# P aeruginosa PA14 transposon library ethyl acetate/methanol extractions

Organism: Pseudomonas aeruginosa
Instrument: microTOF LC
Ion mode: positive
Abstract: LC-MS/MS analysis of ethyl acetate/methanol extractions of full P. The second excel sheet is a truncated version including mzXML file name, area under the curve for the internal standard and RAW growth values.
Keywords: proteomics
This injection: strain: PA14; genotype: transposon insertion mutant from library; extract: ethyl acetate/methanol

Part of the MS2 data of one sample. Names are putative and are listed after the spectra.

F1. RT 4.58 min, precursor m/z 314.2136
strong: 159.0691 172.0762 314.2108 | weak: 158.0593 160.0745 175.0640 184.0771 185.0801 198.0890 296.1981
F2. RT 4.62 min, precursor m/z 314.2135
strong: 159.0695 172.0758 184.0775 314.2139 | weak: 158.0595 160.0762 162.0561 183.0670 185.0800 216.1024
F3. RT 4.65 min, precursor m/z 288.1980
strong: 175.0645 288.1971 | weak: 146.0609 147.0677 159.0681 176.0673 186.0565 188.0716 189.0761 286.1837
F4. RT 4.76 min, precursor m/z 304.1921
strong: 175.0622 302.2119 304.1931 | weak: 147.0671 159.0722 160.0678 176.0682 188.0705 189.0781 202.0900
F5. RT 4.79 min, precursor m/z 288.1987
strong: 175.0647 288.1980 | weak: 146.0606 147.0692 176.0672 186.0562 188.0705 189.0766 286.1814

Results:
F1 (314.2136): Ion C20H28NO2+, likely [M+H]+ of C20H27NO2; structure open. Likely class: Quinolines and derivatives.
Ranked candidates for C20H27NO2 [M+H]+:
- 0.30 2-((Z)-undec-4'-enyl)-4-hydroxyquinoline N-oxide, CCCCCCC=CCCCc1cc(O)c2ccccc2[n+]1[O-]
- 0.70 none of these
Peak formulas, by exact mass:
- 158.0593 = C10H8NO+
- 172.0762 = C11H10NO+
- 184.0771 = C12H10NO+
- 198.0890 = C13H12NO+
- 296.1981 = C20H26NO+ (H2O lost)
- 314.2108 = C20H28NO2+ (precursor)
F2 (314.2135): Ion C20H28NO2+, likely [M+H]+ of C20H27NO2; structure open. Confidence 0.91.
Ranked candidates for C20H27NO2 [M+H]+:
- 0.30 2-((Z)-undec-4'-enyl)-4-hydroxyquinoline N-oxide, CCCCCCC=CCCCc1cc(O)c2ccccc2[n+]1[O-]
- 0.70 none of these
Peak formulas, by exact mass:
- 158.0595 = C10H8NO+
- 160.0762 = C10H10NO+
- 162.0561 = C9H8NO2+
- 172.0758 = C11H10NO+
- 184.0775 = C12H10NO+
- 216.1024 = C13H14NO2+ (C7H14 lost)
F3 (288.1980): The ion is C18H26NO2+. Likely class: Quinolines and derivatives.
Peak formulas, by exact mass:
- 146.0609 = C9H8NO+
- 188.0716 = C11H10NO2+
- 288.1971 = C18H26NO2+ (precursor)
F4 (304.1921): The ion is C18H26NO3+. Likely class: Quinolines and derivatives.
Peak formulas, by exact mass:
- 188.0705 = C11H10NO2+
- 304.1931 = C18H26NO3+ (precursor)
F5 (288.1987): The ion is C18H26NO2+. Likely class: Quinolines and derivatives.
Peak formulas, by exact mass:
- 146.0606 = C9H8NO+
- 188.0705 = C11H10NO2+
- 288.1980 = C18H26NO2+ (precursor)
